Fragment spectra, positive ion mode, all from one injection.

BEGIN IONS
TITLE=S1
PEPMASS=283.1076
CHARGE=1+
104.050 32
120.045 32
131.070 21
132.044 21
146.069 20
162.055 24
177.090 30
205.086 24
206.089 32
219.138 26
235.086 157 C15H11N2O+ loss of CH4O2
237.102 137 C15H13N2O+ loss of CH2O2
242.080 33
247.086 92 C16H11N2O+ loss of 2 H2O
247.131 30
265.097 999 C16H13N2O2+ loss of H2O
265.143 31
283.109 803 precursor
END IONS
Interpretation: Ion C16H15N2O3+, likely [M+H]+ of C16H14N2O3; structure open. Observed at 4.7 min.

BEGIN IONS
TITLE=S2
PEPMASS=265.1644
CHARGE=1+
85.065 22
103.076 203 C5H11O2+ loss of C7H14O4
117.091 91 C6H13O2+ loss of C6H12O4
131.070 999 C6H11O3+ loss of C6H14O3
175.133 28
247.131 28
END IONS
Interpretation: Composition C12H25O6+; not identified further. Observed at 4.7 min.

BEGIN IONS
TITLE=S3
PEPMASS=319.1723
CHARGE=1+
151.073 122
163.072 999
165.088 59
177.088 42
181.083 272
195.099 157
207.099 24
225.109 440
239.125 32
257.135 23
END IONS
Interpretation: Composition C13H28NaO7+; not identified further. This ion alone may not settle the call. Observed at 4.8 min.

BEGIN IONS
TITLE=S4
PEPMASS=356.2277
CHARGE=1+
87.045 78 C4H7O2+
89.060 173 C4H9O2+
103.039 40 C4H7O3+
103.076 49 C5H11O2+
117.055 219 C5H9O3+
131.070 999 C6H11O3+
133.086 90 C6H13O3+
147.101 32
175.096 129 C8H15O4+ loss of C7H19NO4
281.159 24
294.136 33
339.200 46
END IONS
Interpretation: Ion C15H34NO8+, likely [M+NH4]+ of C15H30O8; structure open. Observed at 4.8 min.
Ranked candidates for C15H30O8 [M+NH4]+: COCCOCCOCCOCCOCCOCCC(=O)OC (11%) | CCOC(=O)COCCOCCOCCOCCOCCOC (3%) | none of these (86%)

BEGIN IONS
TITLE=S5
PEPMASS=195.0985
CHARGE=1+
93.070 66
98.072 54 C4H8N3+ loss of C3H3N3O
107.086 112
121.101 60
131.086 32
135.080 69
135.092 52
135.117 284
136.062 34
138.077 30
149.096 133
163.073 115 C6H7N6+ loss of CH4O
163.087 63
165.088 999 C6H9N6+ loss of CH2O
177.054 46
177.090 60
177.126 26
195.101 85 precursor
END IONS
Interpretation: Composition C7H11N6O+; not identified further. May be an in-source fragment. Observed at 4.8 min.

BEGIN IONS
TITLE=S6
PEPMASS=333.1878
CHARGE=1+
163.072 999
165.088 59
177.088 98
195.099 122 C6H15N2O5+ loss of C6H10N4
207.098 43 C7H15N2O5+ loss of C5H10N4
225.109 340
239.124 91 C9H15N6O2+ loss of C3H10O3
END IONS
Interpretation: Ion C12H25N6O5+, likely [M+H]+ of C12H24N6O5; structure open. Observed at 4.8 min.
Ranked candidates for C12H24N6O5 [M+H]+: COCN(COC)c1nc(NCO)nc(N(COC)COC)n1 (47%) | COCNc1nc(N(CO)COC)nc(N(COC)COC)n1 (30%) | none of these (23%)

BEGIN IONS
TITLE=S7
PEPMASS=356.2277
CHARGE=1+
87.045 60 C4H7O2+
89.060 172 C4H9O2+
101.060 23
103.039 41 C4H7O3+
103.076 75 C5H11O2+
117.055 999 C5H9O3+
117.091 22
131.070 740 C6H11O3+
133.086 113 C6H13O3+
145.086 34
147.101 51 C7H15O3+
161.081 52 C7H13O4+ loss of C8H21NO4
175.097 72 C8H15O4+ loss of C7H19NO4
294.136 23
321.132 43
339.143 25
339.200 55
END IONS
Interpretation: Ion C15H34NO8+, likely [M+NH4]+ of C15H30O8; structure open. Observed at 4.9 min.
Ranked candidates for C15H30O8 [M+NH4]+: COCCOCCOCCOCCOCCOCCC(=O)OC (11%) | CCOC(=O)COCCOCCOCCOCCOCCOC (3%) | none of these (86%)

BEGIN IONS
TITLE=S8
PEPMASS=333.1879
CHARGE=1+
163.072 999
165.088 57
177.088 102
195.099 126 C6H15N2O5+ loss of C6H10N4
207.099 43 C7H15N2O5+ loss of C5H10N4
225.109 349
239.125 96 C9H15N6O2+ loss of C3H10O3
END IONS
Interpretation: Ion C12H25N6O5+, likely [M+H]+ of C12H24N6O5; structure open. Observed at 4.9 min.
Ranked candidates for C12H24N6O5 [M+H]+: COCN(COC)c1nc(NCO)nc(N(COC)COC)n1 (47%) | COCNc1nc(N(CO)COC)nc(N(COC)COC)n1 (30%) | none of these (23%)

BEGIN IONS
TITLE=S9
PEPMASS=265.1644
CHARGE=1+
91.039 247 C3H7O3+ loss of C9H18O3
91.055 58 C7H7+ loss of C5H18O6
92.058 35
103.076 57 C5H11O2+ loss of C7H14O4
105.070 31
117.055 48 C5H9O3+ loss of C7H16O3
117.091 148 C6H13O2+ loss of C6H12O4
131.070 999 C6H11O3+ loss of C6H14O3
141.091 34
145.086 48 C7H13O3+ loss of C5H12O3
149.081 131 C6H13O4+ loss of C6H12O2
159.117 31
173.096 39
173.135 34
201.127 45
205.122 32
219.137 40
247.134 60
END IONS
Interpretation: Ion C12H25O6+, likely [M+H]+ of C12H24O6; structure open. Observed at 4.9 min.

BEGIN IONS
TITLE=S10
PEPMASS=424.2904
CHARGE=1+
84.081 57 C5H10N+
102.092 311 C5H12NO+
103.076 26 C5H11O2+
117.055 15 C5H9O3+
120.102 17 C5H14NO2+
131.070 75 C6H11O3+
160.097 18 C7H14NO3+
160.133 55 C8H18NO2+
178.144 20 C8H20NO3+
182.190 14 C12H24N+
218.103 27 C9H16NO5+
236.185 25 C11H26NO4+ loss of C9H16O4
352.269 204 C17H38NO6+ loss of C3H4O2
371.147 12
389.161 21
406.278 22
407.174 16
424.291 999 precursor
END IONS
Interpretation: Formula only (level 4): ion C20H42NO8+; adduct uncertain. Observed at 4.9 min.

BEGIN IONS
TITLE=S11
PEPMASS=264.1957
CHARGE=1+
91.055 406 C7H7+ loss of C9H19NO2
97.065 9
115.076 24 C6H11O2+ loss of C10H15N
129.091 25 C7H13O2+ loss of C9H13N
172.133 216 C9H18NO2+ loss of C7H8
204.100 11
218.116 13
232.094 10
232.152 12
233.073 20
246.114 19
246.150 14
246.186 25 C16H24NO+ loss of H2O
264.196 999 precursor
END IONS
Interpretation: Ion C16H26NO2+, likely [M]+ of C16H26NO2; structure open. Observed at 4.9 min.
Ranked candidates: COC(=O)CCCCC[N+](C)(C)Cc1ccccc1 as [M]+ (in silico) (21%) | methyl 6-[benzyl(ethyl)amino]hexanoate, CCN(CCCCCC(=O)OC)Cc1ccccc1 as [M+H]+ (9%) | none of these (70%)

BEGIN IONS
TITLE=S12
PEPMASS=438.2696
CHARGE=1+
86.061 29 C4H8NO+
100.076 16 C5H10NO+
112.076 15 C6H10NO+
116.071 32 C5H10NO2+
117.055 111 C5H9O3+
146.081 69 C6H12NO3+
160.097 341 C7H14NO3+
172.097 34 C8H14NO3+
186.113 44 C9H16NO3+
202.107 26 C9H16NO4+
204.123 20 C9H18NO4+
220.118 17 C9H18NO5+
228.123 15 C11H18NO4+
348.238 17 C17H34NO6+ loss of C3H6O3
403.138 16
403.183 18
420.259 76 C20H38NO8+ loss of H2O
438.270 999 precursor
END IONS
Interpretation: Precursor ion composition C20H40NO9+; no structure assigned. Observed at 5.0 min.

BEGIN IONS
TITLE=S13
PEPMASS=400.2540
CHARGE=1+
75.045 21
87.045 66 C4H7O2+
89.060 165 C4H9O2+
103.039 40
103.076 39
115.076 25
117.055 999 C5H9O3+
131.070 871 C6H11O3+
133.086 131 C6H13O3+
147.101 23
161.081 90 C7H13O4+
173.117 20
175.096 71 C8H15O4+
177.112 25
191.128 29
383.226 24
END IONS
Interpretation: Ion C17H38NO9+, likely [M+NH4]+ of C17H34O9; structure open. Observed at 5.0 min.

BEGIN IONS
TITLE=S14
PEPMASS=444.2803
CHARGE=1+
87.045 124 C4H7O2+
89.060 581 C4H9O2+
101.060 61 C5H9O2+
103.039 595 C4H7O3+
103.076 120 C5H11O2+
117.055 999 C5H9O3+
117.091 27
127.076 75 C7H11O2+
131.070 159 C6H11O3+
133.086 384 C6H13O3+
147.065 66 C6H11O4+
147.102 93 C7H15O3+
161.081 79 C7H13O4+
177.112 101 C8H17O4+
191.128 47 C9H19O4+
205.107 27
409.142 36
427.251 46
END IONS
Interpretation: Ion C19H42NO10+, likely [M+NH4]+ of C19H38O10; structure open. Observed at 5.0 min.

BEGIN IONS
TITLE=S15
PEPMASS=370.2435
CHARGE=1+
87.045 38
89.060 146 C4H9O2+
101.060 45 C5H9O2+
103.039 288 C4H7O3+
103.076 101 C5H11O2+
115.076 31
117.055 999 C5H9O3+
131.070 380 C6H11O3+
133.086 49 C6H13O3+
147.101 54 C7H15O3+
161.081 46 C7H13O4+
175.097 46 C8H15O4+ loss of C8H21NO4
221.107 80
289.142 31
317.137 39
322.155 30
335.147 62
353.215 35
END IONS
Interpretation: Ion C16H36NO8+, likely [M+NH4]+ of C16H32O8; structure open. Observed at 5.1 min.

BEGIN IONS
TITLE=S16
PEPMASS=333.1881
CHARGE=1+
163.073 999 C6H7N6+ loss of C6H18O5
165.088 58 C6H9N6+ loss of C6H16O5
177.088 97 C7H9N6+ loss of C5H16O5
195.099 125
207.099 43
225.109 344
239.125 95 C9H15N6O2+ loss of C3H10O3
END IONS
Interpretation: Ion C12H25N6O5+, likely [M+H]+ of C12H24N6O5; structure open. Observed at 5.1 min.
Ranked candidates for C12H24N6O5 [M+H]+: COCN(COC)c1nc(NCO)nc(N(COC)COC)n1 (47%) | COCNc1nc(N(CO)COC)nc(N(COC)COC)n1 (30%) | none of these (23%)

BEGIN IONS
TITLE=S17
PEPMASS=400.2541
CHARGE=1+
75.045 48 C3H7O2+
87.045 36
89.060 157 C4H9O2+
97.065 23
103.039 28
103.076 71 C5H11O2+
113.060 31
115.076 55 C6H11O2+
117.055 999 C5H9O3+
117.091 36
131.070 363 C6H11O3+
133.086 168 C6H13O3+
147.101 45 C7H15O3+
161.081 103 C7H13O4+
173.117 41 C9H17O3+
175.097 35
191.128 57 C9H19O4+
383.264 46
END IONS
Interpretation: Ion C17H38NO9+, likely [M+NH4]+ of C17H34O9; structure open. Observed at 5.1 min.

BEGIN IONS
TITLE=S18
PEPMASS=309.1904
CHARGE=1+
81.070 69 C6H9+
87.045 81 C4H7O2+
117.055 999 C5H9O3+ loss of C9H20O4
117.091 158 C6H13O2+ loss of C8H16O5
126.091 131
131.070 666 C6H11O3+ loss of C8H18O4
141.091 127 C8H13O2+ loss of C6H16O5
145.086 73 C7H13O3+ loss of C7H16O4
151.074 71
159.117 79 C12H15+ loss of C2H14O7
203.106 95
217.122 72
231.101 77
231.137 70
245.116 100
273.149 78
291.123 102
291.165 114
END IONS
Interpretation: Ion C14H29O7+, likely [M+H]+ of C14H28O7; structure open. Observed at 5.2 min.

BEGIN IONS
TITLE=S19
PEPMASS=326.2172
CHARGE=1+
87.045 54 C4H7O2+
89.060 51 C4H9O2+
103.076 103 C5H11O2+
115.076 33
116.071 45
117.055 482 C5H9O3+
117.091 155 C6H13O2+
131.070 999 C6H11O3+ loss of C8H21NO4
135.065 50 C5H11O4+ loss of C9H21NO3
141.091 60 C8H13O2+ loss of C6H19NO5
145.086 137 C7H13O3+ loss of C7H19NO4
160.097 108 C7H14NO3+ loss of C7H18O4
175.097 57 C8H15O4+ loss of C6H17NO3
175.133 45 C9H19O3+ loss of C5H13NO4
193.107 44 C8H17O5+ loss of C6H15NO2
291.125 40
309.135 41
309.193 105
END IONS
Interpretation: Ion C14H32NO7+, likely [M+NH4]+ of C14H28O7; structure open. Observed at 5.2 min.

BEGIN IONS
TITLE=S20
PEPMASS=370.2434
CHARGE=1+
89.060 110 C4H9O2+
101.060 89 C5H9O2+
103.039 999 C4H7O3+
103.076 199 C5H11O2+
115.076 82 C6H11O2+
117.055 903 C5H9O3+
117.091 158 C6H13O2+
131.070 328 C6H11O3+
133.086 56 C6H13O3+
141.091 69 C8H13O2+
161.081 126 C7H13O4+
219.122 50
289.142 64
307.153 59
317.137 76
335.147 116
353.158 71
353.215 89
END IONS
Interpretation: Ion C16H36NO8+, likely [M+NH4]+ of C16H32O8; structure open. Observed at 5.2 min.

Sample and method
Source given for the study: environmental samples
MS platform: Q Exactive
Preparation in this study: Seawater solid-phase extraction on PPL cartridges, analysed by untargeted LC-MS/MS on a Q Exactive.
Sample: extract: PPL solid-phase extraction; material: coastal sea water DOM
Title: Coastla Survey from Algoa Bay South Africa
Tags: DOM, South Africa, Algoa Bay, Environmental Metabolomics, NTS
